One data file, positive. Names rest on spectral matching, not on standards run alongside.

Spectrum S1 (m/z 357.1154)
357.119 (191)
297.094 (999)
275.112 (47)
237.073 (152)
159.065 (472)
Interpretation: C14H22NaO9+; most likely C14H22O9 as [M+Na]+. No structure assigned. Confidence 0.98. Retention time: 9.4 min.
Fragment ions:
- m/z 159.065 C7H11O4+ (C7H11NaO5 lost)
- m/z 237.073 C10H14NaO5+ (C4H8O4 lost)
- m/z 275.112 C12H19O7+ (C2H3NaO2 lost)
- m/z 297.094 C12H18NaO7+ (C2H4O2 lost)
- m/z 357.119 precursor
Chance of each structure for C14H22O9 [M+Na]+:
- [2-acetyloxy-3-(2,3-diacetyloxypropoxy)propyl] acetate, CC(=O)OCC(COCC(COC(C)=O)OC(C)=O)OC(C)=O (0.43)
- CC(=O)OCC(COC(C)=O)OCC(COC(C)=O)OC(C)=O (0.13)
- CC(=O)OCC(COC(C)=O)OC(COC(C)=O)COC(C)=O (0.09)
- not listed (0.35)

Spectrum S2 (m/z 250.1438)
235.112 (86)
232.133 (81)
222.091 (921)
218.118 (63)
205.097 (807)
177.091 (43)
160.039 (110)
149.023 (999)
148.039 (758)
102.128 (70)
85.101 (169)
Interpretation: Ion formula C14H20NO3+; adduct and structure open. Likely class: Benzene and substituted derivatives. Confidence 1.00. Retention time: 10.5 min.
Fragment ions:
- m/z 85.101 C6H13+ (C8H7NO3 lost)
- m/z 102.128 C6H16N+ (C8H4O3 lost)
- m/z 148.039 C8H6NO2+ (C6H14O lost)
- m/z 149.023 C8H5O3+ (C6H15N lost)
- m/z 177.091 C11H13O2+ (C3H7NO lost)
- m/z 218.118 C13H16NO2+ (CH4O lost)
- m/z 232.133 C14H18NO2+ (H2O lost)

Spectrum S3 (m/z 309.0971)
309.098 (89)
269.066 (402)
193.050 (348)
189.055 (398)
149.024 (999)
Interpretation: Ion formula C15H17O7+; adduct and structure open. Confidence 0.99. Retention time: 10.3 min.
Fragment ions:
- m/z 149.024 C8H5O3+ (C7H12O4 lost)
- m/z 189.055 C11H9O3+ (C4H8O4 lost)
- m/z 193.050 C10H9O4+ (C5H8O3 lost)
- m/z 269.066 C12H13O7+ (C3H4 lost)
- m/z 309.098 precursor

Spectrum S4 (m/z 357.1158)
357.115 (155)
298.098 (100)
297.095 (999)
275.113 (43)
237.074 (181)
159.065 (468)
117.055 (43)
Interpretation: C14H22NaO9+; most likely C14H22O9 as [M+Na]+. No structure assigned. Confidence 0.99. Retention time: 9.8 min.
Fragment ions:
- m/z 117.055 C5H9O3+
- m/z 159.065 C7H11O4+ (C7H11NaO5 lost)
- m/z 237.074 C10H14NaO5+ (C4H8O4 lost)
- m/z 275.113 C12H19O7+ (C2H3NaO2 lost)
- m/z 297.095 C12H18NaO7+ (C2H4O2 lost)
- m/z 357.115 precursor
Chance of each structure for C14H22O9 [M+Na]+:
- [2-acetyloxy-3-(2,3-diacetyloxypropoxy)propyl] acetate, CC(=O)OCC(COCC(COC(C)=O)OC(C)=O)OC(C)=O (0.43)
- CC(=O)OCC(COC(C)=O)OCC(COC(C)=O)OC(C)=O (0.13)
- CC(=O)OCC(COC(C)=O)OC(COC(C)=O)COC(C)=O (0.09)
- not listed (0.35)

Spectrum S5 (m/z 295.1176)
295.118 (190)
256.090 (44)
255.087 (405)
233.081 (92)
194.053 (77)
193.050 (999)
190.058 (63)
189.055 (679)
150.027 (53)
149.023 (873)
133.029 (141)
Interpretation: Ion formula C15H19O6+; adduct and structure open. Likely class: Benzene and substituted derivatives. Confidence 0.99. Retention time: 10.1 min.
Fragment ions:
- m/z 133.029 C8H5O2+ (C7H14O4 lost)
- m/z 149.023 C8H5O3+ (C7H14O3 lost)
- m/z 189.055 C11H9O3+ (C4H10O3 lost)
- m/z 193.050 C10H9O4+ (C5H10O2 lost)
- m/z 233.081 C13H13O4+ (C2H6O2 lost)
- m/z 255.087 C12H15O6+ (C3H4 lost)
- m/z 295.118 precursor

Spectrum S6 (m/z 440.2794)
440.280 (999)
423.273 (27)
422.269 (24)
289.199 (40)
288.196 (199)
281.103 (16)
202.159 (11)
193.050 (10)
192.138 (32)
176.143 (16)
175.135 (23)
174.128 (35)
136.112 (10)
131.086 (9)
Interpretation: Ion formula C27H38NO4+; adduct and structure open. Confidence 0.93. Retention time: 9.6 min.
Fragment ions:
- m/z 131.086 C10H11+
- m/z 136.112 C9H14N+
- m/z 174.128 C12H16N+
- m/z 175.135 C12H17N+•
- m/z 176.143 C12H18N+
- m/z 192.138 C12H18NO+
- m/z 193.050 C10H9O4+
- m/z 202.159 C14H20N+
- m/z 288.196 C18H26NO2+ (C9H12O2 lost)
- m/z 422.269 C27H36NO3+ (H2O lost)
- m/z 440.280 precursor

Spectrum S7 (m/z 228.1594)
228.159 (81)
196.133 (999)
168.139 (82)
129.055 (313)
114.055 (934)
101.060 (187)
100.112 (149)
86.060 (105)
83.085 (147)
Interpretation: C12H22NO3+; most likely C12H21NO3 as [M+H]+. No structure assigned. Confidence 0.99. Retention time: 9.6 min.
Fragment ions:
- m/z 83.085 C6H11+ (C6H11NO3 lost)
- m/z 86.060 C4H8NO+ (C8H14O2 lost)
- m/z 100.112 C6H14N+ (C6H8O3 lost)
- m/z 101.060 C5H9O2+ (C7H13NO lost)
- m/z 114.055 C5H8NO2+ (C7H14O lost)
- m/z 129.055 C6H9O3+ (C6H13N lost)
- m/z 168.139 C10H18NO+ (C2H4O2 lost)
- m/z 196.133 C11H18NO2+ (CH4O lost)
- m/z 228.159 precursor
Chance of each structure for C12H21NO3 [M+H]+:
- COC(=O)CCCC(=O)NC1CCCCC1 (in silico) (0.16)
- not listed (0.84)

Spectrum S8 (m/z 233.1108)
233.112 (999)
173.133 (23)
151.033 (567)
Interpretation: C13H17N2S+; most likely C13H16N2S as [M+H]+. No structure assigned. Confidence 0.94. Retention time: 10.4 min.
Fragment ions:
- m/z 151.033 C7H7N2S+ (C6H10 lost)
- m/z 173.133 C13H17+ (N2S lost)
- m/z 233.112 precursor
Chance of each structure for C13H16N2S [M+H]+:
- N-Cyclohexyl-1,3-benzothiazol-2-amine, c1ccc2sc(NC3CCCCC3)nc2c1 (0.32)
- not listed (0.68)

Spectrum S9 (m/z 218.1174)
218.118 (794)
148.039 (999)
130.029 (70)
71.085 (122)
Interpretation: Ion formula C13H16NO2+; adduct and structure open. Confidence 1.00. Retention time: 9.3 min.
Fragment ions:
- m/z 71.085 C5H11+ (C8H5NO2 lost)
- m/z 148.039 C8H6NO2+ (C5H10 lost)
- m/z 218.118 precursor
Chance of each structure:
- 2-pentylisoindole-1,3-dione, CCCCCN1C(=O)c2ccccc2C1=O as [M+H]+ (0.17)
- 2-(2,2-dimethylpropyl)isoindole-1,3-dione, CC(C)(C)CN1C(=O)c2ccccc2C1=O as [M+H]+ (0.05)
- 2-[(2S)-2-methylbutyl]isoindole-1,3-dione, CCC(C)CN1C(=O)c2ccccc2C1=O as [M+H]+ (0.05)
- 2-(3-methylbutyl)isoindole-1,3-dione, CC(C)CCN1C(=O)c2ccccc2C1=O as [M+H]+ (0.05)
- 2-(3-methylbutylcarbamoyl)benzoic acid, CC(C)CCNC(=O)c1ccccc1C(=O)O as [M+H-H2O]+ (0.03)
- not listed (0.65)

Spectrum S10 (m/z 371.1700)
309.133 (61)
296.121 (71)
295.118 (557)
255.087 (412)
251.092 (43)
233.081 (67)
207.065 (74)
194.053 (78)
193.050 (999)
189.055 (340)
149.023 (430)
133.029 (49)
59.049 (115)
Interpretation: C18H27O8+; most likely C18H26O8 as [M+H]+. No structure assigned. Confidence 0.97. Retention time: 10.1 min.
Fragment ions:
- m/z 59.049 C3H7O+
- m/z 133.029 C8H5O2+
- m/z 149.023 C8H5O3+
- m/z 189.055 C11H9O3+ (C7H18O5 lost)
- m/z 193.050 C10H9O4+ (C8H18O4 lost)
- m/z 207.065 C11H11O4+ (C7H16O4 lost)
- m/z 251.092 C13H15O5+ (C5H12O3 lost)
- m/z 255.087 C12H15O6+ (C6H12O2 lost)
- m/z 295.118 C15H19O6+ (C3H8O2 lost)
- m/z 309.133 C16H21O6+ (C2H6O2 lost)

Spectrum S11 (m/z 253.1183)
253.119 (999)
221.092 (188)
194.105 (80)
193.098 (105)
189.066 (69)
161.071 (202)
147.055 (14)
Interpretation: C12H17N2O4+; most likely C12H16N2O4 as [M+H]+. No structure assigned. Confidence 0.98. Retention time: 8.3 min.
Fragment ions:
- m/z 147.055 C8H7N2O+ (C4H10O3 lost)
- m/z 161.071 C9H9N2O+ (C3H8O3 lost)
- m/z 189.066 C10H9N2O2+ (C2H8O2 lost)
- m/z 193.098 C10H13N2O2+ (C2H4O2 lost)
- m/z 194.105 C10H14N2O2+•
- m/z 221.092 C11H13N2O3+ (CH4O lost)
- m/z 253.119 precursor
Chance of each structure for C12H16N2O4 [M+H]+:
- COC(=O)Nc1cc(C)c(NC(=O)OC)cc1C (in silico) (0.11)
- methyl 3-[5-(3-methoxy-3-oxopropyl)pyrazin-2-yl]propanoate, COC(=O)CCc1cnc(CCC(=O)OC)cn1 (0.07)
- COC(=O)CCc1cnc(CCC(=O)OC)nc1 (0.03)
- not listed (0.79)

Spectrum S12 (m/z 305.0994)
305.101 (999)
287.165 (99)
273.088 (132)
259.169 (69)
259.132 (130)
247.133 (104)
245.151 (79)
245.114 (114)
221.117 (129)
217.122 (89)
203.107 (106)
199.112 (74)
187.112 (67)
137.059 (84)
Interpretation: Not annotated. Retention time: 9.4 min.

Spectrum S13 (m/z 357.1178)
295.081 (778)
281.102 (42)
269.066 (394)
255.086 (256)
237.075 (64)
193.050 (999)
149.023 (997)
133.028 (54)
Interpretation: C16H21O9+; most likely C16H20O9 as [M+H]+. No structure assigned. Confidence 0.98. Retention time: 8.3 min.
Fragment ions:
- m/z 133.028 C8H5O2+
- m/z 149.023 C8H5O3+
- m/z 193.050 C10H9O4+ (C6H12O5 lost)
- m/z 237.075 C12H13O5+ (C4H8O4 lost)
- m/z 255.086 C12H15O6+ (C4H6O3 lost)
- m/z 269.066 C12H13O7+ (C4H8O2 lost)
- m/z 281.102 C14H17O6+ (C2H4O3 lost)
- m/z 295.081 C14H15O7+ (C2H6O2 lost)

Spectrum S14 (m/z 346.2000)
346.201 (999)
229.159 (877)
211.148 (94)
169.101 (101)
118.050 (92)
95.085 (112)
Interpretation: Ion formula C20H28NO4+; adduct and structure open. Confidence 1.00. Retention time: 10.2 min.
Fragment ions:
- m/z 95.085 C7H11+
- m/z 118.050 C4H8NO3+
- m/z 169.101 C13H13+ (C7H15NO4 lost)
- m/z 211.148 C16H19+ (C4H9NO4 lost)
- m/z 229.159 C16H21O+ (C4H7NO3 lost)
- m/z 346.201 precursor

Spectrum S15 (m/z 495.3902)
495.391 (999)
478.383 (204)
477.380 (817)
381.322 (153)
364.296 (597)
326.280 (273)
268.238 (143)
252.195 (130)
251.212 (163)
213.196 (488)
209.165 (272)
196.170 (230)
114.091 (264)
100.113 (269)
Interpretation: C27H51N4O4+; most likely C27H50N4O4 as [M+H]+. No structure assigned. Confidence 0.87. Retention time: 9.3 min.
Fragment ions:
- m/z 114.091 C6H12NO+
- m/z 196.170 C12H22NO+
- m/z 209.165 C12H21N2O+
- m/z 213.196 C12H25N2O+
- m/z 251.212 C15H27N2O+
- m/z 252.195 C15H26NO2+
- m/z 268.238 C15H30N3O+
- m/z 326.280 C18H36N3O2+ (C9H15NO2 lost)
- m/z 364.296 C21H38N3O2+ (C6H13NO2 lost)
- m/z 381.322 C21H41N4O2+ (C6H10O2 lost)
- m/z 477.380 C27H49N4O3+ (H2O lost)
- m/z 495.391 precursor

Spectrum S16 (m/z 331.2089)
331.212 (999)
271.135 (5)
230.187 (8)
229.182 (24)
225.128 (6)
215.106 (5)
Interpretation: No confident match or formula. Retention time: 8.6 min.

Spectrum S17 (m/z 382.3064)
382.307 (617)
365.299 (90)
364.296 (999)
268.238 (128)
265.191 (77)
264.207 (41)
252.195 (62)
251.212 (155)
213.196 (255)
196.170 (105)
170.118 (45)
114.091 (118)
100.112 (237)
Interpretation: C21H40N3O3+; most likely C21H39N3O3 as [M+H]+. No structure assigned. Likely class: Lactams. Confidence 0.94. Retention time: 8.3 min.
Fragment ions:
- m/z 100.112 C6H14N+
- m/z 114.091 C6H12NO+
- m/z 170.118 C9H16NO2+
- m/z 196.170 C12H22NO+ (C9H18N2O2 lost)
- m/z 213.196 C12H25N2O+ (C9H15NO2 lost)
- m/z 251.212 C15H27N2O+ (C6H13NO2 lost)
- m/z 252.195 C15H26NO2+ (C6H14N2O lost)
- m/z 264.207 C15H26N3O+ (C6H14O2 lost)
- m/z 265.191 C15H25N2O2+ (C6H15NO lost)
- m/z 268.238 C15H30N3O+ (C6H10O2 lost)
- m/z 364.296 C21H38N3O2+ (H2O lost)
- m/z 382.307 precursor
Chance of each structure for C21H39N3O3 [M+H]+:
- O=C1CCCCCCCC(=O)NCCCCCC(=O)NCCCCCCN1 (in silico) (0.21)
- not listed (0.79)

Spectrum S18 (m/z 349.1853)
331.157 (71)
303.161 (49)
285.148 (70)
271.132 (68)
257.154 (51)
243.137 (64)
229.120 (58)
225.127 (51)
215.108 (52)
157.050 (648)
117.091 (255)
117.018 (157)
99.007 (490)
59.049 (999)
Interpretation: C16H29O8+; most likely C16H28O8 as [M+H]+. No structure assigned. Confidence 0.91. Retention time: 8.6 min.
Fragment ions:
- m/z 59.049 C3H7O+
- m/z 99.007 C4H3O3+
- m/z 117.018 C4H5O4+
- m/z 117.091 C6H13O2+
- m/z 157.050 C7H9O4+ (C9H20O4 lost)
- m/z 215.108 C14H15O2+ (C2H14O6 lost)

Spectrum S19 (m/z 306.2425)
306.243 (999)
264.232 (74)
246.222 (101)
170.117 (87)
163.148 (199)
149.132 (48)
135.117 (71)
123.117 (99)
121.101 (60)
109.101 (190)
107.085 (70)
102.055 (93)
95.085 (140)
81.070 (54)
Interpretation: Ion formula C19H32NO2+; adduct and structure open. Confidence 0.99. Retention time: 8.7 min.
Fragment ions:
- m/z 81.070 C6H9+
- m/z 95.085 C7H11+
- m/z 102.055 C4H8NO2+
- m/z 107.085 C8H11+ (C11H21NO2 lost)
- m/z 109.101 C8H13+ (C11H19NO2 lost)
- m/z 121.101 C9H13+ (C10H19NO2 lost)
- m/z 123.117 C9H15+ (C10H17NO2 lost)
- m/z 135.117 C10H15+ (C9H17NO2 lost)
- m/z 149.132 C11H17+ (C8H15NO2 lost)
- m/z 163.148 C12H19+ (C7H13NO2 lost)
- m/z 170.117 C9H16NO2+ (C10H16 lost)
- m/z 246.222 C17H28N+ (C2H4O2 lost)
- m/z 264.232 C17H30NO+ (C2H2O lost)
- m/z 306.243 precursor

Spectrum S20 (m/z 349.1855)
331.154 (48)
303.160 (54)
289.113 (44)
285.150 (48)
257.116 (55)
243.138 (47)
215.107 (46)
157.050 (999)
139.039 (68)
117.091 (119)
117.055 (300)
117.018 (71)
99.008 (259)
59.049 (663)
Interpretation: C16H29O8+; most likely C16H28O8 as [M+H]+. No structure assigned. Confidence 0.92. Retention time: 8.1 min.
Fragment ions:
- m/z 59.049 C3H7O+
- m/z 99.008 C4H3O3+
- m/z 117.018 C4H5O4+
- m/z 117.055 C5H9O3+
- m/z 117.091 C6H13O2+
- m/z 139.039 C7H7O3+
- m/z 157.050 C7H9O4+ (C9H20O4 lost)
- m/z 215.107 C14H15O2+ (C2H14O6 lost)

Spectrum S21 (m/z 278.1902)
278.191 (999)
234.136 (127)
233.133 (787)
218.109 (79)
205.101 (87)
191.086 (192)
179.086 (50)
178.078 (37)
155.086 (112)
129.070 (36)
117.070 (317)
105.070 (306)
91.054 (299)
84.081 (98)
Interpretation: [M+H]+, C20H23N, CN(C)CCC=C1c2ccccc2CCc2ccccc21, Amitriptyline [level 2] Stereochemistry is not determined. Retention time: 10.2 min.
Fragment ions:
- m/z 84.081 C5H10N+ (C15H14 lost)
- m/z 91.054 C7H7+ benzyl/tropylium
- m/z 105.070 C8H9+ (C12H15N lost)
- m/z 117.070 C9H9+ (C11H15N lost)
- m/z 129.070 C10H9+ (C10H15N lost)
- m/z 155.086 C12H11+ (C8H13N lost)
- m/z 179.086 C14H11+ (C6H13N lost)
- m/z 191.086 C15H11+ (C5H13N lost)
- m/z 205.101 C16H13+ (*C=C1c2ccccc2CCc2ccccc21)
- m/z 218.109 C17H14+•
- m/z 233.133 C18H17+ (C2H7N lost)
- m/z 278.191 precursor

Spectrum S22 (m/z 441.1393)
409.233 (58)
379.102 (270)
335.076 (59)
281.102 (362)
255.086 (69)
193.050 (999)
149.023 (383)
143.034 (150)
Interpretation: Ion formula C20H25O11+; adduct and structure open. Confidence 0.97. Retention time: 10.1 min.
Fragment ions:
- m/z 143.034 C6H7O4+
- m/z 149.023 C8H5O3+
- m/z 193.050 C10H9O4+
- m/z 255.086 C12H15O6+ (C8H10O5 lost)
- m/z 281.102 C14H17O6+ (C6H8O5 lost)
- m/z 335.076 C16H15O8+ (C4H10O3 lost)
- m/z 379.102 C18H19O9+ (C2H6O2 lost)

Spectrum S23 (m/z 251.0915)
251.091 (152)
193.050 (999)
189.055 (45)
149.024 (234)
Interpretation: Ion formula C13H15O5+; adduct and structure open. Confidence 0.99. Retention time: 9.6 min.
Fragment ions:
- m/z 149.024 C8H5O3+ (C5H10O2 lost)
- m/z 189.055 C11H9O3+ (C2H6O2 lost)
- m/z 193.050 C10H9O4+ (C3H6O lost)
- m/z 251.091 precursor

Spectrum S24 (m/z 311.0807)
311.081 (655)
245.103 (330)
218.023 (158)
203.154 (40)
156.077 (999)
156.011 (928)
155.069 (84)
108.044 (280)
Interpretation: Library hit: Sulfadimethoxine; C12H14N4O4S; [M+H]+; COc1cc(NS(=O)(=O)c2ccc(N)cc2)nc(OC)n1. Retention time: 9.0 min.
Fragment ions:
- m/z 108.044 C6H6NO+
- m/z 156.011 C6H6NO2S+ (*S(=O)(=O)c1ccc(N)cc1)
- m/z 156.077 C6H10N3O2+ (*Nc1cc(OC)nc(OC)n1)
- m/z 218.023 C6H8N3O4S+ (*S(=O)(=O)Nc1cc(OC)nc(OC)n1)
- m/z 245.103 C12H13N4O2+ (H2O2S lost)
- m/z 311.081 precursor

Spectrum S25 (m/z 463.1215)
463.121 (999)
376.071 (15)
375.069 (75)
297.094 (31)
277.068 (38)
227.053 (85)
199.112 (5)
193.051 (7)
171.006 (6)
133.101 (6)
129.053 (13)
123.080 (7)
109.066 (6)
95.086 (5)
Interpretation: C20H24NaO11+; most likely C20H24O11 as [M+Na]+. No structure assigned. Confidence 0.93. Retention time: 9.7 min.
Fragment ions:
- m/z 95.086 C7H11+
- m/z 109.066 C7H9O+
- m/z 123.080 C8H11O+
- m/z 129.053 C4H10NaO3+
- m/z 133.101 C10H13+
- m/z 199.112 C14H15O+
- m/z 227.053 C8H12NaO6+
- m/z 277.068 C12H14NaO6+ (C8H10O5 lost)
- m/z 297.094 C12H18NaO7+ (C8H6O4 lost)
- m/z 375.069 C16H16NaO9+ (C4H8O2 lost)
- m/z 463.121 precursor

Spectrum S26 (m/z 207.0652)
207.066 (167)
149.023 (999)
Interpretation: Ion formula C11H11O4+; adduct and structure open. Confidence 0.99. Retention time: 9.0 min.
Fragment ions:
- m/z 149.023 C8H5O3+ (C3H6O lost)
- m/z 207.066 precursor

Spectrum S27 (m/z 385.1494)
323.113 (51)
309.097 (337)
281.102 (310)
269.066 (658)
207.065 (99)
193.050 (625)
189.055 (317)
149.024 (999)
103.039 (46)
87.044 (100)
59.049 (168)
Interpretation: C18H25O9+; most likely C18H24O9 as [M+H]+. No structure assigned. Likely class: Benzene and substituted derivatives. Confidence 0.93. Retention time: 10.4 min.
Fragment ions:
- m/z 59.049 C3H7O+
- m/z 87.044 C4H7O2+
- m/z 103.039 C4H7O3+
- m/z 149.024 C8H5O3+
- m/z 189.055 C11H9O3+ (C7H16O6 lost)
- m/z 193.050 C10H9O4+ (C8H16O5 lost)
- m/z 207.065 C11H11O4+ (C7H14O5 lost)
- m/z 269.066 C12H13O7+ (C6H12O2 lost)
- m/z 281.102 C14H17O6+ (C4H8O3 lost)
- m/z 309.097 C15H17O7+ (C3H8O2 lost)
- m/z 323.113 C16H19O7+ (C2H6O2 lost)

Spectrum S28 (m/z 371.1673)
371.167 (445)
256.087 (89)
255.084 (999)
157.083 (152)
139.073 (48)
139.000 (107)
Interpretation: C16H28NaO8+; most likely C16H28O8 as [M+Na]+. No structure assigned. Confidence 0.98. Retention time: 8.7 min.
Fragment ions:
- m/z 139.000 C4H4NaO4+
- m/z 139.073 C6H12NaO2+
- m/z 157.083 C6H14NaO3+
- m/z 255.084 C10H16NaO6+ (C6H12O2 lost)
- m/z 371.167 precursor
Chance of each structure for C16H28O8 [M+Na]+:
- CCC(CO)(CO)COC(=O)C=CC(=O)OCC(CC)(CO)CO (in silico) (0.09)
- bis(2,6-dihydroxyhexyl) but-2-enedioate, O=C(C=CC(=O)OCC(O)CCCCO)OCC(O)CCCCO (0.08)
- bis(1,3-dimethoxy-2-methylpropan-2-yl) (Z)-but-2-enedioate, COCC(C)(COC)OC(=O)C=CC(=O)OC(C)(COC)COC (0.03)
- not listed (0.80)

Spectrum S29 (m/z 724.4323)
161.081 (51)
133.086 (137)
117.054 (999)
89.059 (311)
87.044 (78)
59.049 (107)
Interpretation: C31H66NO17+; most likely C31H62O17 as [M+NH4]+. No structure assigned. Likely class: Carboxylic acids and derivatives. Confidence 0.96. Retention time: 8.9 min.
Fragment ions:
- m/z 59.049 C3H7O+
- m/z 87.044 C4H7O2+
- m/z 89.059 C4H9O2+
- m/z 117.054 C5H9O3+
- m/z 133.086 C6H13O3+
- m/z 161.081 C7H13O4+
Chance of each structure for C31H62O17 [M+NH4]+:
- COC(=O)COCCOCCOCCOCCOCCOCCOCCOCCOCCOCCOCCOCCOCCOCCO (0.44)
- O=C(O)CCOCCOCCOCCOCCOCCOCCOCCOCCOCCOCCOCCOCCOCCOCCO (0.09)
- not listed (0.47)

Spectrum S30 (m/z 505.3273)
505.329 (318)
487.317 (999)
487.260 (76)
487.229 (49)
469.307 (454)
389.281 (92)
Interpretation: Ion formula C28H45N2O6+; adduct and structure open. Confidence 0.97. Retention time: 10.4 min.
Fragment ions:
- m/z 389.281 C23H37N2O3+ (C5H8O3 lost)
- m/z 469.307 C28H41N2O4+ (2 H2O lost)
- m/z 487.317 C28H43N2O5+ (H2O lost)
- m/z 505.329 precursor

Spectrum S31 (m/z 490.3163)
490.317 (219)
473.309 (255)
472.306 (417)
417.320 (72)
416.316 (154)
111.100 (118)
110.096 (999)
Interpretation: Tentative composition C28H44NO6+. Confidence 0.62. Retention time: 9.8 min.
Fragment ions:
- m/z 110.096 C7H12N+
- m/z 416.316 C26H42NO3+ (C2H2O3 lost)
- m/z 472.306 C28H42NO5+ (H2O lost)
- m/z 490.317 precursor

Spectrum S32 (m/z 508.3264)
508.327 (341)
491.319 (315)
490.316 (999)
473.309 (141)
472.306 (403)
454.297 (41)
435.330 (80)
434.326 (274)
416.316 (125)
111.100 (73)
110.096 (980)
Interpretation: Ion formula C28H46NO7+; adduct and structure open. Confidence 0.99. Retention time: 8.8 min.
Fragment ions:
- m/z 110.096 C7H12N+
- m/z 416.316 C26H42NO3+ (C2H4O4 lost)
- m/z 434.326 C26H44NO4+ (C2H2O3 lost)
- m/z 472.306 C28H42NO5+ (2 H2O lost)
- m/z 490.316 C28H44NO6+ (H2O lost)
- m/z 508.327 precursor

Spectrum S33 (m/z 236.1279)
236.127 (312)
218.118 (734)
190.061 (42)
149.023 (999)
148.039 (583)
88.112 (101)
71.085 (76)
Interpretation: C13H18NO3+; most likely C13H17NO3 as [M+H]+. No structure assigned. Confidence 1.00. Retention time: 9.1 min.
Fragment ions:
- m/z 71.085 C5H11+ (C8H7NO3 lost)
- m/z 88.112 C5H14N+ (C8H4O3 lost)
- m/z 148.039 C8H6NO2+ (C5H12O lost)
- m/z 149.023 C8H5O3+ (C5H13N lost)
- m/z 218.118 C13H16NO2+ (H2O lost)
- m/z 236.127 precursor
Chance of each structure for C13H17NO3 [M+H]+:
- 2-(2-methylbutylcarbamoyl)benzoic acid, CCC(C)CNC(=O)c1ccccc1C(=O)O (0.20)
- 2-(3-methylbutylcarbamoyl)benzoic acid, CC(C)CCNC(=O)c1ccccc1C(=O)O (0.05)
- not listed (0.75)

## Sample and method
Source given for the study: environmental samples
MS platform: Q Exactive
Preparation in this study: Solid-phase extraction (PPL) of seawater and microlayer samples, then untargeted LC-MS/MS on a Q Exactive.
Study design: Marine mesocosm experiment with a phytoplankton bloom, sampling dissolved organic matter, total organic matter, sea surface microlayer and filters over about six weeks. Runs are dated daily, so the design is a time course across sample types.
Extract: solid-phase extraction (PPL)
Setting: seaspray mesocosm
Material: total organic matter
Project: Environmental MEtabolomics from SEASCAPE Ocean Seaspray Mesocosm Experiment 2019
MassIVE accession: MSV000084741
